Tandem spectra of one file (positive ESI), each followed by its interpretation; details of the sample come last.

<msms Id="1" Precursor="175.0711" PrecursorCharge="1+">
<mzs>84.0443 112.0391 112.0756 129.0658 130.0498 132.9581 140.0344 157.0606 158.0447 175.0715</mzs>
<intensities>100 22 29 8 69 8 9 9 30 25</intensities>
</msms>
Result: Composition C6H11N2O4+; not identified further. Likely class: Carboxylic acids and derivatives. Confidence 1.00. RT = 133 s.
Chance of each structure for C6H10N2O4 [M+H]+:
2-amino-5-formamido-5-oxopentanoic acid, NC(CCC(=O)NC=O)C(=O)O: 0.04
Formylisoglutamine, NC(=O)C(CCC(=O)O)NC=O: 0.04
5-amino-2-formamido-5-oxopentanoic acid, NC(=O)CCC(NC=O)C(=O)O (in silico): 0.04
other: 0.88
Peak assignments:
175.0715 C6H11N2O4+ precursor
158.0447 C6H8NO4+ (loss of NH3)
157.0606 C6H9N2O3+ (loss of H2O)
140.0344 C6H6NO3+ (loss of H2O + NH3)
130.0498 C5H8NO3+ (loss of CH3NO)
129.0658 C5H9N2O2+ (loss of CH2O2)
112.0391 C5H6NO2+ (loss of CH5NO2)
84.0443 C4H6NO+ (loss of C2H5NO3)

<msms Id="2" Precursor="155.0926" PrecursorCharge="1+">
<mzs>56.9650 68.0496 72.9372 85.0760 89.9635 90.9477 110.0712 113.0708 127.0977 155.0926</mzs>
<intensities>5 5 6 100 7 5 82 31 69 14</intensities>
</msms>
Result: Ion C6H11N4O+, likely [M+H]+ of C6H10N4O; structure open. Confidence 0.73. RT = 149 s.
Peak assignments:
155.0926 C6H11N4O+ precursor
127.0977 C5H11N4+ (loss of CO)
113.0708 C5H9N2O+ (loss of CH2N2)
110.0712 C5H8N3+ (loss of CH3NO)
85.0760 C4H9N2+ (loss of C2H2N2O)
68.0496 C4H6N+ (loss of C2H5N3O)

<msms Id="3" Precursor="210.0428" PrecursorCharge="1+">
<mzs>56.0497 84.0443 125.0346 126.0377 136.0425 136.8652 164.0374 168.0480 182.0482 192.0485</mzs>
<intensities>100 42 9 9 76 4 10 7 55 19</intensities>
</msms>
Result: Ion C6H12NO5S+, likely [M+H]+ of C6H11NO5S; structure open. Likely class: Carboxylic acids and derivatives. Confidence 0.96. RT = 157 s.
Chance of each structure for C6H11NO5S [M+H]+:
2-formamido-4-methylsulfonylbutanoic acid, CS(=O)(=O)CCC(NC=O)C(=O)O (in silico): 0.22
other: 0.78
Peak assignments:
182.0482 C5H12NO4S+ (loss of CO)
164.0374 C5H10NO3S+ (loss of CH2O2)
136.0425 C4H10NO2S+ (loss of C2H2O3)
84.0443 C4H6NO+
56.0497 C3H6N+

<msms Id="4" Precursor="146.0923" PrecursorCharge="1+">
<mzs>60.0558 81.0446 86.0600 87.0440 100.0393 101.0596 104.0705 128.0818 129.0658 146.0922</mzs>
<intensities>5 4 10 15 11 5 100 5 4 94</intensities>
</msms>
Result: Ion C5H12N3O2+, likely [M+H]+ of C5H11N3O2; structure open. Likely class: Carboxylic acids and derivatives. Confidence 0.95. RT = 162 s.
Chance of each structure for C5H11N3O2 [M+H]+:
4-guanidinobutanoic acid, NC(N)=NCCCC(=O)O: 0.22
other: 0.78
Peak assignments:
146.0922 C5H12N3O2+ precursor
128.0818 C5H10N3O+ (loss of H2O)
104.0705 C4H10NO2+ (loss of CH2N2)
100.0393 C4H6NO2+ (loss of CH6N2)
87.0440 C4H7O2+ (loss of CH5N3)
86.0600 C4H8NO+ (loss of CH4N2O)

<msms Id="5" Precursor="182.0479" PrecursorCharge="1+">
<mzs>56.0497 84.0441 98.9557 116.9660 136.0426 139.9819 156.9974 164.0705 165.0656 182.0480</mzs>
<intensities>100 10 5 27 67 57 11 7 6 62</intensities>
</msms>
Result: Composition C5H12NO4S+; not identified further. Possibly formed in the source. Confidence 0.93. RT = 163 s.
Peak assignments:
182.0480 C5H12NO4S+ precursor
136.0426 C4H10NO2S+ (loss of CH2O2)
84.0441 C4H6NO+ (loss of CH6O3S)
56.0497 C3H6N+

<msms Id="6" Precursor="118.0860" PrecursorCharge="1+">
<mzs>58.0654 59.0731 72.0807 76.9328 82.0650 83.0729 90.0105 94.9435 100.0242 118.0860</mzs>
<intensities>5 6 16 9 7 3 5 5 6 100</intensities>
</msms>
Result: Composition C5H12NO2+; not identified further. Likely class: Carboxylic acids and derivatives. Confidence 1.00. RT = 170 s.
Peak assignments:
118.0860 C5H12NO2+ precursor
82.0650 C5H8N+ (loss of 2 H2O)
72.0807 C4H10N+ (loss of CH2O2)
58.0654 C3H8N+ (loss of C2H4O2)

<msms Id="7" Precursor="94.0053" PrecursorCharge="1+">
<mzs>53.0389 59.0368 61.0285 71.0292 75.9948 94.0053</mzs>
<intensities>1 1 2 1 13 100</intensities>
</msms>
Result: Ion C2H5ClNO+, likely [M+H]+ of C2H4ClNO; structure open. Confidence 0.95. RT = 183 s.
Chance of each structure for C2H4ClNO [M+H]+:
Chloroacetamide, NC(=O)CCl: 0.41
N-chloroacetamide, CC(=O)NCl: 0.20
2-amino-2-chloroacetaldehyde, NC(Cl)C=O: 0.04
other: 0.35
Peak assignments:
94.0053 C2H5ClNO+ precursor
75.9948 C2H3ClN+ (loss of H2O)

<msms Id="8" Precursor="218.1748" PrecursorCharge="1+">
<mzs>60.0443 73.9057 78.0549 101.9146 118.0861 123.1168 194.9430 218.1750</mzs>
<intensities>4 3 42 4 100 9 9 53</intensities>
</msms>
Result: Ion C11H24NO3+, likely [M+H]+ of C11H23NO3; structure open. Confidence 0.99. RT = 301 s.
Chance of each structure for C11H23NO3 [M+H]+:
CC1(C)CC(O)CC(C)(C)N1CC(O)O (in silico): 0.15
1-(2-hydroxyethoxy)-2,2,6,6-tetramethylpiperidin-4-ol, CC1(C)CC(O)CC(C)(C)N1OCCO: 0.05
other: 0.80
Peak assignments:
218.1750 C11H24NO3+ precursor
123.1168 C9H15+ (loss of C2H9NO3)
118.0861 C5H12NO2+
78.0549 C2H8NO2+
60.0443 C2H6NO+

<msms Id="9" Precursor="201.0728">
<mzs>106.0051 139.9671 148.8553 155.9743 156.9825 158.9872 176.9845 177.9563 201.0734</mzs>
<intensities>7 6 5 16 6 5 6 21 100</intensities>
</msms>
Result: No confident match or formula. RT = 381 s

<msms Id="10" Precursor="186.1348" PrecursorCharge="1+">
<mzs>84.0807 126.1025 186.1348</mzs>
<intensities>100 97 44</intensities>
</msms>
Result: Ion C7H16N5O+, likely [M+H]+ of C7H15N5O; structure open. Confidence 0.94. RT = 396 s.
Peak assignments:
186.1348 C7H16N5O+ precursor
126.1025 C6H12N3+ (loss of CH4N2O)
84.0807 C5H10N+

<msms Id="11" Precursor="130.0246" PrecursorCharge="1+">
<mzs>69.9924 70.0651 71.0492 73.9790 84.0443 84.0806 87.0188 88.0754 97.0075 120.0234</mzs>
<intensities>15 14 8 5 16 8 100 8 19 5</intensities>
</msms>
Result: Ion C3H4N3O3+, likely [M+H]+ of C3H3N3O3; structure open. Likely class: Triazines. Confidence 0.96. RT = 421 s.
Chance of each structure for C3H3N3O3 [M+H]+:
Cyanuric acid, Oc1nc(O)nc(O)n1: 0.42
other: 0.58
Peak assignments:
87.0188 C2H3N2O2+ (loss of HNCO)
69.9924 C2NO2+ (loss of CH4N2O)

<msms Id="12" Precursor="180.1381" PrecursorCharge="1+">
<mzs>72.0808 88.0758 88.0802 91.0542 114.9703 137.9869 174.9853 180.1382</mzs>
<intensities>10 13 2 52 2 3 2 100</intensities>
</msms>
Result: Composition C11H18NO+; not identified further. Likely class: Benzene and substituted derivatives. Confidence 1.00. RT = 447 s.
Peak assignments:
180.1382 C11H18NO+ precursor
91.0542 C7H7+ (loss of C4H11NO)
88.0758 C4H10NO+ (loss of C7H8)
72.0808 C4H10N+

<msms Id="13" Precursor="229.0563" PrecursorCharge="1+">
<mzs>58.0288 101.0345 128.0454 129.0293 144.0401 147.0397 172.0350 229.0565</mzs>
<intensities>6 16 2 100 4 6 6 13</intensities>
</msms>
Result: Ion C7H9N4O5+, likely [M+H]+ of C7H8N4O5; structure open. Confidence 0.84. RT = 451 s.
Peak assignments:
229.0565 C7H9N4O5+ precursor
172.0350 C5H6N3O4+ (loss of C2H3NO)
147.0397 C4H7N2O4+ (loss of C3H2N2O)
129.0293 C4H5N2O3+
101.0345 C3H5N2O2+
58.0288 C2H4NO+

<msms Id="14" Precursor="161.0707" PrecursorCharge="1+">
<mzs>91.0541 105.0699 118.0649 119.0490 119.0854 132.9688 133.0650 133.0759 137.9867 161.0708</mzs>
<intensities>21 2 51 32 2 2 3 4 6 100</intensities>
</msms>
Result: Ion C9H9N2O+, likely [M+H]+ of C9H8N2O; structure open. Confidence 0.71. RT = 470 s.
Peak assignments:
161.0708 C9H9N2O+ precursor
133.0759 C8H9N2+ (loss of CO)
119.0490 C8H7O+ (loss of CH2N2)
118.0649 C8H8N+ (loss of HNCO)
91.0541 C7H7+ (loss of C2H2N2O)

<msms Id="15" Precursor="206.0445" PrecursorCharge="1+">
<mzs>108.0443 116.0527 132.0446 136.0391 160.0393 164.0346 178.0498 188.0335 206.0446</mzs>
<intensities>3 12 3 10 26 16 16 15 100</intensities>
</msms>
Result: Ion C10H8NO4+, likely [M+H]+ of C10H7NO4; structure open. Confidence 0.96. RT = 474 s.
Peak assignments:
206.0446 C10H8NO4+ precursor
188.0335 C10H6NO3+ (loss of H2O)
178.0498 C9H8NO3+ (loss of CO)
164.0346 C8H6NO3+ (loss of C2H2O)
160.0393 C9H6NO2+ (loss of CH2O2)
136.0391 C7H6NO2+ (loss of C3H2O2)
132.0446 C8H6NO+ (loss of C2H2O3)
108.0443 C6H6NO+ (loss of C4H2O3)

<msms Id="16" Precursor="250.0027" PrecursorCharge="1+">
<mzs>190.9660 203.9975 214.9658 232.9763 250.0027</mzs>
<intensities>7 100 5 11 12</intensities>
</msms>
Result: Ion C9H10Cl2NO3+, likely [M+H]+ of C9H9Cl2NO3; structure open. Likely class: Carboxylic acids and derivatives. Confidence 1.00. RT = 475 s.
Chance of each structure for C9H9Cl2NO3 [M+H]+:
NC(Cc1cc(Cl)c(O)c(Cl)c1)C(=O)O: 0.60
2-amino-3-(2,6-dichloro-4-hydroxyphenyl)propanoic acid, NC(Cc1c(Cl)cc(O)cc1Cl)C(=O)O: 0.05
other: 0.35
Peak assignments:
250.0027 C9H10Cl2NO3+ precursor
232.9763 C9H7Cl2O3+ (loss of NH3)
214.9658 C9H5Cl2O2+ (loss of H2O + NH3)
203.9975 C8H8Cl2NO+ (loss of CH2O2)
190.9660 C7H5Cl2O2+ (loss of C2H5NO)

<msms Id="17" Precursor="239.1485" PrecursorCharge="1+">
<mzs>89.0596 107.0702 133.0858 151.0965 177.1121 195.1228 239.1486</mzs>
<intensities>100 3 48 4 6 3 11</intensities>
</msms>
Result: Composition C10H23O6+; not identified further. Likely class: Organooxygen compounds. Possibly formed in the source. Confidence 1.00. RT = 477 s.
Peak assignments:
239.1486 C10H23O6+ precursor
177.1121 C8H17O4+ (loss of C2H6O2)
151.0965 C6H15O4+ (loss of C4H8O2)
133.0858 C6H13O3+
89.0596 C4H9O2+

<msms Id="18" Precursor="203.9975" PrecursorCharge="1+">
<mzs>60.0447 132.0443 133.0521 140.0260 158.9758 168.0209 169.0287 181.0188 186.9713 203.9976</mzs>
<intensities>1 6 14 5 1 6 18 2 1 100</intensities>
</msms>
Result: Composition C8H8Cl2NO+; not identified further. Confidence 1.00. RT = 477 s.
Peak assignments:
203.9976 C8H8Cl2NO+ precursor
186.9713 C8H5Cl2O+ (loss of NH3)
169.0287 C8H8ClNO+•
168.0209 C8H7ClNO+ (loss of HCl)
158.9758 C7H5Cl2+ (loss of CH3NO)
140.0260 C7H7ClN+ (loss of CHClO)

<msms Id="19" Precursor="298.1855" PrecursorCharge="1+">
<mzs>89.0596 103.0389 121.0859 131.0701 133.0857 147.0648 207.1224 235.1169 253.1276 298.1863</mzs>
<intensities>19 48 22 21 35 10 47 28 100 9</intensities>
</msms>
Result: Ion C12H28NO7+, likely [M+NH4]+ of C12H24O7; structure open. Likely class: Carboxylic acids and derivatives. Confidence 0.97. RT = 481 s.
Chance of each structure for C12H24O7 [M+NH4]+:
CCOC(=O)COCCOCCOCCOCCO: 0.48
other: 0.52
Peak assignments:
298.1863 C12H28NO7+ precursor
253.1276 C10H21O7+ (loss of C2H7N)
235.1169 C10H19O6+ (loss of C2H9NO)
207.1224 C9H19O5+ (loss of C3H9NO2)
147.0648 C6H11O4+
133.0857 C6H13O3+
131.0701 C6H11O3+
121.0859 C5H13O3+
103.0389 C4H7O3+
89.0596 C4H9O2+

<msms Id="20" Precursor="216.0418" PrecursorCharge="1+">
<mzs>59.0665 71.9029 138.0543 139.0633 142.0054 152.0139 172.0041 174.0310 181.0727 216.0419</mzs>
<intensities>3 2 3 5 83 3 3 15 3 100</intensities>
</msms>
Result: Ion C9H11ClNO3+, likely [M+H]+ of C9H10ClNO3; structure open. Likely class: Phenols. Confidence 1.00. RT = 483 s.
Chance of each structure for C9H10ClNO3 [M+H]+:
N-(3-chloro-4-hydroxy-5-methoxyphenyl)acetamide, COc1cc(NC(C)=O)cc(Cl)c1O (in silico): 0.05
COc1cc(NC(C)=O)c(Cl)cc1O (in silico): 0.05
other: 0.90
Peak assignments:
216.0419 C9H11ClNO3+ precursor
174.0310 C7H9ClNO2+ (loss of C2H2O)
142.0054 C6H5ClNO+ (loss of C3H6O2)
138.0543 C7H8NO2+ (loss of C2H3ClO)

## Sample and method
Source: Homo sapiens
Preparation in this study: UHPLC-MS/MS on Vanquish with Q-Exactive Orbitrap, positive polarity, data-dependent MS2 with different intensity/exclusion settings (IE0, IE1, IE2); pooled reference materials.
Sample: material: plasma; method: LC-MS/MS positive, data-dependent MS2 setting IE0
Study: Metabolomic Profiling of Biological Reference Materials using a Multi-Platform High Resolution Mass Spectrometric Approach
